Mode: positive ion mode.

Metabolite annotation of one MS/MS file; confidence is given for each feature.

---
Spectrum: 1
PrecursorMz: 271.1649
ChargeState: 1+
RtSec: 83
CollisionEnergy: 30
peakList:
- [55.0179, 1]
- [55.0543, 11, "C4H7+"]
- [67.0543, 2]
- [69.0336, 2]
- [69.0700, 2]
- [79.0543, 1]
- [81.0700, 2]
- [83.0605, 10, "C4H7N2+"]
- [83.0856, 6, "C6H11+"]
- [84.0445, 40, "C4H6NO+"]
- [85.0284, 2]
- [97.1012, 15, "C7H13+"]
- [101.0710, 15, "C4H9N2O+"]
- [102.0550, 2]
- [107.0855, 2]
- [125.0961, 27, "C8H13O+"]
- [129.0659, 26, "C5H9N2O2+"]
- [130.0498, 100, "C5H8NO3+"]
- [142.1227, 8, "C8H16NO+"]
- [147.0764, 36, "C5H11N2O3+"]
- [225.1599, 2]
- [226.8461, 1]
- [226.8495, 2]
- [253.1546, 3]
- [254.1386, 11, "C13H20NO4+ loss of NH3"]
- [271.1653, 73, "C13H23N2O4+ (precursor)"]
Result: Likely formula C13H22N2O4 ([M+H]+, ion C13H23N2O4+). Likely class: Carboxylic acids and derivatives. (p = 0.92)

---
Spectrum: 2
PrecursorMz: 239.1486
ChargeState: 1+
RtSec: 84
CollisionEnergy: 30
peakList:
- [69.0700, 4]
- [81.0700, 4]
- [83.0605, 4]
- [83.0856, 7, "C6H11+"]
- [84.0445, 11]
- [84.0809, 4]
- [89.0598, 100, "C4H9O2+"]
- [95.0856, 4, "C7H11+"]
- [101.0710, 3]
- [109.1012, 3]
- [111.0804, 4]
- [128.1069, 18]
- [129.0659, 3]
- [130.0499, 3]
- [130.0863, 4]
- [133.0859, 52, "C6H13O3+"]
- [134.0964, 37]
- [144.0807, 3]
- [147.0440, 6]
- [151.0965, 4, "C6H15O4+ loss of C4H8O2"]
- [177.1121, 8, "C8H17O4+ loss of C2H6O2"]
- [179.0704, 6]
- [195.1224, 4]
- [197.1284, 8]
- [211.1442, 4]
- [221.1537, 3]
- [226.8490, 3]
- [239.1500, 34, "C10H23O6+ (precursor)"]
Result: Likely formula C10H22O6 ([M+H]+, ion C10H23O6+). (p = 0.93).
Ranked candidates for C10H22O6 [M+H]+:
pentaethylene glycol, OCCOCCOCCOCCOCCO, p=0.43
something else, p=0.57

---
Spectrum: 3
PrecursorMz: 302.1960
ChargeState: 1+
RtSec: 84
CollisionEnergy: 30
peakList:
- [57.0700, 2]
- [60.0809, 6, "C3H10N+"]
- [71.0856, 5, "C5H11+"]
- [81.0700, 3]
- [85.0285, 100, "C4H5O2+"]
- [95.0856, 1]
- [99.0805, 5, "C6H11O+"]
- [141.0911, 1]
- [144.1020, 3]
- [226.8489, 2]
- [243.1594, 10, "C13H23O4+ loss of C2H5NO"]
- [302.1985, 18, "C15H28NO5+ (precursor)"]
Result: Level 3: CAR 8:1;O | C15H27NO5 | [M+H]+.

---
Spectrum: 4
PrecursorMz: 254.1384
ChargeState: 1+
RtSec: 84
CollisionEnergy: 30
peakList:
- [55.0177, 5, "C3H3O+"]
- [55.0543, 12, "C4H7+"]
- [67.0542, 4]
- [69.0335, 6, "C4H5O+"]
- [69.0698, 4]
- [81.0700, 6, "C6H9+"]
- [83.0490, 3]
- [83.0855, 4, "C6H11+"]
- [84.0444, 45, "C4H6NO+"]
- [84.0809, 3]
- [85.0283, 4, "C4H5O2+"]
- [89.0595, 3]
- [97.1012, 14, "C7H13+"]
- [102.0550, 12, "C4H8NO2+"]
- [107.0852, 4, "C8H11+"]
- [114.0662, 7]
- [125.0960, 55, "C8H13O+"]
- [130.0498, 100, "C5H8NO3+"]
- [143.1256, 3]
- [180.1384, 5, "C11H18NO+ loss of C2H2O3"]
- [182.1288, 3]
- [226.1438, 6, "C12H20NO3+ loss of CO"]
- [226.8395, 3]
- [226.8558, 5]
- [236.0914, 5]
- [236.1281, 5, "C13H18NO3+ loss of H2O"]
- [236.1353, 6]
- [254.1375, 47, "C13H20NO4+ (precursor)"]
Result: Ion formula C13H20NO4+; adduct and structure open. Likely class: Carboxylic acids and derivatives. (p = 0.99)

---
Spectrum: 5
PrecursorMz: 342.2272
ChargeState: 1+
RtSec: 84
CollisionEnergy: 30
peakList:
- [57.0335, 4, "C3H5O+"]
- [60.0808, 7, "C3H10N+"]
- [69.0699, 2, "C5H9+"]
- [71.0492, 4, "C4H7O+"]
- [79.0543, 2, "C6H7+"]
- [81.0700, 6, "C6H9+"]
- [83.0856, 2, "C6H11+"]
- [85.0285, 37, "C4H5O2+"]
- [89.0597, 2]
- [93.0699, 6, "C7H9+"]
- [95.0855, 12, "C7H11+"]
- [97.0649, 2, "C6H9O+"]
- [105.0699, 2, "C8H9+"]
- [107.0854, 3, "C8H11+"]
- [119.0855, 2, "C9H11+"]
- [121.1011, 8, "C9H13+"]
- [123.0805, 2, "C8H11O+"]
- [135.0803, 2, "C9H11O+"]
- [135.1168, 7, "C10H15+"]
- [139.1117, 5, "C9H15O+"]
- [144.1019, 4, "C7H14NO2+"]
- [145.1011, 5, "C11H13+"]
- [153.1273, 3, "C10H17O+"]
- [163.1117, 8, "C11H15O+"]
- [181.1223, 6, "C11H17O2+"]
- [226.8533, 2]
- [307.1747, 2]
- [342.2275, 100, "C18H32NO5+ (precursor)"]
Result: [M+H]+ of CAR 11:2;O, C18H31NO5 (rule-based lipid annotation).

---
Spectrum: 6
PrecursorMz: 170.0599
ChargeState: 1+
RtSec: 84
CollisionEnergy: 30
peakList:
- [95.0128, 1]
- [112.1120, 1]
- [115.0542, 13, "C9H7+ loss of C2HNO"]
- [142.0651, 9, "C10H8N+ loss of CO"]
- [170.0600, 100, "C11H8NO+ (precursor)"]
Result: Ion formula C11H8NO+; adduct and structure open. (p = 1.00).
Ranked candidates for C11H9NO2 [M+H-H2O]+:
Indoleacrylic acid, O=C(O)C=Cc1c[nH]c2ccccc12, p=0.30
something else, p=0.70

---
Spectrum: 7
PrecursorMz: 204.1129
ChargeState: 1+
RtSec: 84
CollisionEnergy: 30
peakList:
- [56.0495, 61, "C3H6N+"]
- [58.0652, 3, "C3H8N+"]
- [67.0542, 3]
- [69.0699, 2]
- [83.0604, 18, "C4H7N2+"]
- [85.0761, 10, "C4H9N2+"]
- [94.0651, 16, "C6H8N+"]
- [104.0495, 3, "C7H6N+"]
- [111.0552, 4, "C5H7N2O+ loss of C6H7N"]
- [138.0104, 10]
- [140.0705, 2]
- [144.0808, 11]
- [145.0759, 2, "C9H9N2+ loss of C2H5NO"]
- [146.0600, 7, "C9H8NO+ loss of C2H6N2"]
- [158.0602, 2, "C10H8NO+ loss of CH6N2"]
- [159.0916, 17, "C10H11N2+ loss of CH3NO"]
- [173.0708, 4, "C10H9N2O+ loss of CH5N"]
- [187.0865, 14, "C11H11N2O+ loss of NH3"]
- [189.0894, 4]
- [204.1129, 100, "C11H14N3O+ (precursor)"]
Result: [M+H]+ of 4-Aminoantipyrine (C11H13N3O); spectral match. Cc1c(N)c(=O)n(-c2ccccc2)n1C

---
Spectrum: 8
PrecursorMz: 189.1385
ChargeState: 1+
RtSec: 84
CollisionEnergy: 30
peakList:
- [58.0652, 100, "C3H8N+"]
- [69.0699, 1]
- [84.0810, 2]
- [85.0285, 2]
- [87.0327, 1]
- [117.0699, 1]
- [119.0855, 1]
- [131.0451, 1]
- [133.1010, 1]
- [143.0854, 1]
- [144.0807, 62, "C10H10N+ loss of C2H7N"]
- [147.0803, 1]
- [153.0698, 2]
- [154.0777, 5]
- [158.0922, 1]
- [161.0791, 2]
- [161.0961, 2]
- [174.0870, 8]
- [189.1385, 40, "C12H17N2+ (precursor)"]
Result: Likely formula C12H16N2 ([M+H]+, ion C12H17N2+). (p = 0.96).
Ranked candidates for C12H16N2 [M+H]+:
N,N-Dimethyltryptamine, CN(C)CCc1c[nH]c2ccccc12, p=0.22
something else, p=0.78

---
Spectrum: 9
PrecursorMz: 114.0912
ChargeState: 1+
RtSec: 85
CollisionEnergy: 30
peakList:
- [44.0495, 40, "C2H6N+ loss of C4H6O"]
- [58.0651, 2, "C3H8N+ loss of C3H4O"]
- [71.0492, 2, "C4H7O+ loss of C2H5N"]
- [72.0444, 7, "C3H6NO+ loss of C3H6"]
- [72.0808, 2, "C4H10N+ loss of C2H2O"]
- [86.0601, 2, "C4H8NO+ loss of C2H4"]
- [86.0713, 16]
- [114.0911, 100, "C6H12NO+ (precursor)"]
Result: Ion formula C6H12NO+; adduct and structure open. Possibly formed in the source. (p = 0.97)

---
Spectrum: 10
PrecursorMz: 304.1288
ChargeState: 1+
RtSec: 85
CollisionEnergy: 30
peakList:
- [60.0809, 9, "C3H10N+"]
- [84.0444, 5, "C4H6NO+"]
- [85.0285, 100, "C4H5O2+"]
- [86.0318, 4]
- [87.0326, 3]
- [91.0542, 9, "C7H7+"]
- [101.0234, 4, "C4H5O3+"]
- [101.0709, 3]
- [103.0389, 7, "C4H7O3+"]
- [125.0961, 3]
- [129.0658, 9, "C5H9N2O2+"]
- [130.0500, 12, "C5H8NO3+"]
- [130.0651, 82, "C9H8N+"]
- [144.1019, 4, "C7H14NO2+"]
- [145.0495, 5, "C6H9O4+"]
- [147.0764, 12, "C5H11N2O3+"]
- [158.0600, 9, "C10H8NO+"]
- [175.0866, 4]
- [203.0549, 12]
- [212.2372, 4]
- [226.8456, 3]
- [226.8493, 6]
- [226.8556, 3]
- [227.1277, 3]
- [241.0973, 3]
- [286.1189, 3]
- [287.1026, 3]
- [304.1295, 19, "C15H18N3O4+ (precursor)"]
Result: Ion formula C15H18N3O4+; adduct and structure open. Another ion of the same compound would help confirm this. (p = 0.91)

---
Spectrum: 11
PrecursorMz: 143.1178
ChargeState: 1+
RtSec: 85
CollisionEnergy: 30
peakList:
- [79.0543, 6, "C6H7+ loss of CH8N2O"]
- [80.0622, 1]
- [87.0264, 1]
- [98.0601, 15, "C5H8NO+ loss of C2H7N"]
- [117.0700, 1]
- [126.0913, 100, "C7H12NO+ loss of NH3"]
- [143.1179, 26, "C7H15N2O+ (precursor)"]
Result: Ion formula C7H15N2O+; adduct and structure open. (p = 0.98)

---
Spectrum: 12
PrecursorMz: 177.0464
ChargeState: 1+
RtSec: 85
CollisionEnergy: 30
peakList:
- [115.0542, 2]
- [125.0153, 1]
- [141.0700, 17, "C11H9+ loss of HCl"]
- [142.0778, 72, "C11H10+•"]
- [149.0154, 5, "C9H6Cl+ loss of C2H4"]
- [154.0500, 1]
- [159.0805, 3]
- [162.0232, 4]
- [169.0761, 7]
- [177.0466, 100, "C11H10Cl+ (precursor)"]
Result: Ion formula probably C11H10Cl+. Possibly formed in the source. (p = 0.51)

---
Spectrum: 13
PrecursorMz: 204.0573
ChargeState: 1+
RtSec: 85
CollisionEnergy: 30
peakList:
- [67.0543, 12, "C5H7+"]
- [138.0105, 55, "C7H5ClN+ loss of C5H6"]
- [142.0778, 1]
- [152.0618, 3]
- [168.0807, 2, "C12H10N+ loss of HCl"]
- [169.0885, 4]
- [177.0463, 1]
- [187.0307, 2]
- [204.0573, 100, "C12H11ClN+ (precursor)"]
Result: Ion formula C12H11ClN+; adduct and structure open. (p = 1.00)

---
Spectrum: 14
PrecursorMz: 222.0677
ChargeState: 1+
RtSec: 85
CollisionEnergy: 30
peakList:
- [55.0543, 2]
- [67.0542, 2]
- [80.0496, 10, "C5H6N+"]
- [90.0550, 3]
- [105.0699, 2]
- [125.0151, 2]
- [137.0152, 1]
- [138.0105, 6, "C7H5ClN+ loss of C5H8O"]
- [138.9945, 2]
- [141.0699, 9, "C11H9+ loss of CH4ClNO"]
- [142.0777, 32, "C11H10+•"]
- [149.0154, 3]
- [152.0621, 4]
- [159.0804, 2]
- [162.0231, 2]
- [169.0654, 5]
- [169.0756, 4]
- [170.0726, 17]
- [177.0466, 58, "C11H10Cl+ loss of CH3NO"]
- [186.0914, 3]
- [187.0309, 5, "C12H8Cl+ loss of H2O + NH3"]
- [187.0991, 4]
- [194.0361, 2]
- [194.0730, 7, "C11H13ClN+ loss of CO"]
- [204.0573, 16, "C12H11ClN+ loss of H2O"]
- [204.1018, 2]
- [205.0414, 100, "C12H10ClO+ loss of NH3"]
- [222.0678, 73, "C12H13ClNO+ (precursor)"]
Result: Ion formula C12H13ClNO+; adduct and structure open. Likely class: Benzene and substituted derivatives. (p = 1.00)

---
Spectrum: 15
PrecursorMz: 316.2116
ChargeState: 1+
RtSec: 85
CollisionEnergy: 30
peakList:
- [60.0808, 7, "C3H10N+"]
- [67.0543, 2, "C5H7+"]
- [71.0492, 2, "C4H7O+"]
- [77.0057, 4]
- [81.0700, 4, "C6H9+"]
- [85.0285, 40, "C4H5O2+"]
- [85.1012, 6, "C6H13+"]
- [93.0699, 2, "C7H9+"]
- [94.0322, 5]
- [95.0856, 24, "C7H11+"]
- [99.0805, 4, "C6H11O+"]
- [109.1011, 26, "C8H13+"]
- [113.0961, 18, "C7H13O+"]
- [125.0233, 2, "C6H5O3+"]
- [127.1117, 22, "C8H15O+"]
- [137.0596, 2, "C8H9O2+"]
- [137.0960, 2, "C9H13O+"]
- [144.1019, 4, "C7H14NO2+"]
- [155.1066, 20, "C9H15O2+"]
- [157.0496, 3, "C7H9O4+"]
- [173.1171, 2, "C9H17O3+"]
- [209.0446, 2]
- [226.8441, 2]
- [226.8487, 2]
- [226.8515, 2]
- [257.1383, 5, "C13H21O5+ loss of C3H9N"]
- [299.1673, 2]
- [316.2119, 100, "C16H30NO5+ (precursor)"]
Result: acylcarnitine; CAR 9:1;O; C16H29NO5; [M+H]+.

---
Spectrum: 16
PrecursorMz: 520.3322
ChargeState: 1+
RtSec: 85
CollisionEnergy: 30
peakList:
- [55.9231, 5]
- [73.0648, 3, "C4H9O+"]
- [87.0441, 9, "C4H7O2+"]
- [89.0597, 100, "C4H9O2+"]
- [112.0505, 16]
- [130.0862, 3]
- [133.0859, 45, "C6H13O3+"]
- [177.1122, 11, "C8H17O4+"]
- [221.1378, 3, "C10H21O5+"]
- [226.8507, 16]
- [226.8552, 7]
- [256.0743, 3]
- [503.2571, 2]
- [503.3061, 95, "C22H47O12+ loss of NH3"]
- [520.3326, 94, "C22H50NO12+ (precursor)"]
Result: Level 3: C22H46O12 | [M+NH4]+ | undecaethylene glycol or isomer | OCCOCCOCCOCCOCCOCCOCCOCCOCCOCCOCCO. Class: Organic oxygen compounds > Organooxygen compounds.

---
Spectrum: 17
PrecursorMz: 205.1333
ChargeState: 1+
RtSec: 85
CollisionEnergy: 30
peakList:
- [57.0699, 2]
- [58.0652, 3]
- [132.0443, 1]
- [132.0807, 2]
- [144.0807, 100, "C10H10N+ loss of C2H7NO"]
- [149.0234, 3]
- [160.0757, 20, "C10H10NO+ loss of C2H7N"]
- [170.0726, 1]
- [177.0462, 2]
- [205.1334, 29, "C12H17N2O+ (precursor)"]
Result: Ion formula C12H17N2O+; adduct and structure open. Likely class: Indoles and derivatives. (p = 1.00)

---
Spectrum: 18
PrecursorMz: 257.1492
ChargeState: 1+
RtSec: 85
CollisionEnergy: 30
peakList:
- [55.0543, 7, "C4H7+"]
- [69.0699, 4]
- [81.0699, 2]
- [83.0604, 7, "C4H7N2+"]
- [83.0856, 17, "C6H11+"]
- [84.0445, 31, "C4H6NO+"]
- [84.0809, 2]
- [85.0284, 3]
- [101.0709, 11, "C4H9N2O+"]
- [111.0804, 20, "C7H11O+"]
- [112.0504, 12]
- [113.0537, 6]
- [128.1069, 10, "C7H14NO+"]
- [129.0658, 23, "C5H9N2O2+"]
- [130.0498, 99, "C5H8NO3+"]
- [147.0764, 30, "C5H11N2O3+"]
- [191.0644, 2]
- [194.1174, 2]
- [211.1438, 3]
- [212.1280, 2]
- [215.0824, 2]
- [226.8438, 2]
- [226.8493, 5]
- [226.8530, 3]
- [226.8553, 2]
- [239.1390, 2]
- [240.1229, 15, "C12H18NO4+ loss of NH3"]
- [257.1494, 100, "C12H21N2O4+ (precursor)"]
Result: Ion formula C12H21N2O4+; adduct and structure open. Likely class: Carboxylic acids and derivatives. (p = 1.00)

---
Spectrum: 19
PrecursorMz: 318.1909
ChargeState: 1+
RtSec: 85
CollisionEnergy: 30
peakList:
- [60.0808, 11, "C3H10N+"]
- [67.0543, 2]
- [69.0699, 8, "C5H9+"]
- [77.0056, 2]
- [81.0699, 4, "C6H9+"]
- [83.0856, 13, "C6H11+"]
- [85.0285, 84, "C4H5O2+"]
- [93.0698, 3, "C7H9+"]
- [94.0321, 2]
- [95.0855, 4, "C7H11+"]
- [111.0804, 8, "C7H11O+"]
- [111.1167, 3]
- [121.1011, 3]
- [139.0753, 7, "C8H11O2+"]
- [139.1117, 9, "C9H15O+"]
- [144.1018, 4, "C7H14NO2+"]
- [157.0859, 17, "C8H13O3+"]
- [157.1222, 2]
- [163.1481, 3]
- [175.0964, 20, "C8H15O4+"]
- [201.0546, 2]
- [226.8436, 3]
- [226.8492, 3]
- [226.8533, 2]
- [241.1433, 5, "C13H21O4+ loss of C2H7NO2"]
- [259.1174, 8, "C12H19O6+ loss of C3H9N"]
- [301.1832, 3]
- [318.1912, 100, "C15H28NO6+ (precursor)"]
Result: CAR 8:1;O2, C15H27NO6, [M+H]+; acylcarnitine by its class-specific fragments.

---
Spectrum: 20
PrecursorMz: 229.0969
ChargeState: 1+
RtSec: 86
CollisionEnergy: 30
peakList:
- [72.0808, 1]
- [84.0445, 2, "C4H6NO+"]
- [91.0543, 1, "C7H7+"]
- [118.0861, 1]
- [130.0498, 3]
- [183.1128, 1]
- [184.0757, 1, "C12H10NO+ loss of CH3NO"]
- [186.0786, 1, "C11H10N2O+•"]
- [196.0632, 1, "C12H8N2O+•"]
- [201.1023, 1, "C12H13N2O+ loss of CO"]
- [211.0865, 9, "C13H11N2O+ loss of H2O"]
- [212.0943, 2, "C13H12N2O+•"]
- [214.0736, 5, "C12H10N2O2+•"]
- [226.8423, 1]
- [226.8542, 1]
- [226.8572, 1]
- [229.0970, 100, "C13H13N2O2+ (precursor)"]
Result: Likely formula C13H12N2O2 ([M+H]+, ion C13H13N2O2+). (p = 0.94).
Ranked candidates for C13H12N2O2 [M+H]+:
9-hydroxy-7-methoxy-1-methylpyrido[3,4-b]indole, COc1ccc2c3ccnc(C)c3n(O)c2c1, p=0.16
(7-methoxy-9H-pyrido[3,4-b]indol-1-yl)methanol, COc1ccc2c(c1)[nH]c1c(CO)nccc12, p=0.06
2-hydroxy-7-methoxy-1-methylpyrido[3,4-b]indole, COc1ccc2c3ccn(O)c(C)c-3nc2c1, p=0.06
6-methoxy-1-methyl-2,9-dihydropyrido[3,4-b]indol-3-one, COc1ccc2[nH]c3c(C)[nH]c(=O)cc3c2c1, p=0.04
something else, p=0.68

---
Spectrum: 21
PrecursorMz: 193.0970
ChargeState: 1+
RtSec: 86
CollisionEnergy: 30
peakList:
- [58.0651, 1, "C3H8N+"]
- [80.0495, 15, "C5H6N+"]
- [86.0601, 2, "C4H8NO+"]
- [91.0543, 1]
- [105.0698, 2]
- [106.0651, 1, "C7H8N+ loss of C3H5NO2"]
- [114.0548, 1, "C5H8NO2+ loss of C5H5N"]
- [118.0650, 1, "C8H8N+ loss of C2H5NO2"]
- [119.0855, 1]
- [133.0647, 1]
- [133.1011, 3]
- [134.0600, 11, "C8H8NO+ loss of C2H5NO"]
- [135.0803, 1]
- [136.0392, 1, "C7H6NO2+ loss of C3H7N"]
- [136.0756, 1, "C8H10NO+ loss of C2H3NO"]
- [147.0803, 1]
- [147.0917, 1]
- [147.1167, 1]
- [149.0708, 2, "C8H9N2O+ loss of C2H4O"]
- [151.0753, 1]
- [162.0549, 2, "C9H8NO2+ loss of CH5N"]
- [163.0865, 4]
- [175.0864, 1, "C10H11N2O+ loss of H2O"]
- [175.1117, 1]
- [193.0969, 100, "C10H13N2O2+ (precursor)"]
Result: [M+H]+ of C10H12N2O2. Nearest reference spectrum 3-Hydroxycotinine, CN1C(=O)C(O)CC1c1cccnc1; the fit is partial, so an isomer is as likely. Belongs to Organoheterocyclic compounds > Pyridines and derivatives.

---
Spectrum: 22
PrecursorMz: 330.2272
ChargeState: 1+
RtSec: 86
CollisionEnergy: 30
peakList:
- [60.0808, 10, "C3H10N+"]
- [67.0543, 5, "C5H7+"]
- [79.0543, 3]
- [81.0699, 7, "C6H9+"]
- [85.0285, 81, "C4H5O2+"]
- [95.0855, 12, "C7H11+"]
- [105.0698, 6, "C8H9+"]
- [109.1011, 11, "C8H13+"]
- [123.0804, 41, "C8H11O+"]
- [123.1168, 6, "C9H15+"]
- [127.1117, 3]
- [133.0645, 2]
- [133.1012, 3]
- [141.0912, 2]
- [141.1274, 3]
- [144.1019, 5, "C7H14NO2+"]
- [151.0753, 36, "C9H11O2+"]
- [151.1118, 4, "C10H15O+"]
- [157.0496, 3]
- [169.0857, 5, "C9H13O3+"]
- [225.1120, 5]
- [226.8474, 5]
- [226.8507, 4]
- [226.8538, 3]
- [253.1067, 6]
- [253.1433, 7, "C14H21O4+ loss of C3H11NO"]
- [271.1179, 3]
- [330.2274, 100, "C17H32NO5+ (precursor)"]
Result: acylcarnitine; CAR 10:1;O; C17H31NO5; [M+H]+.
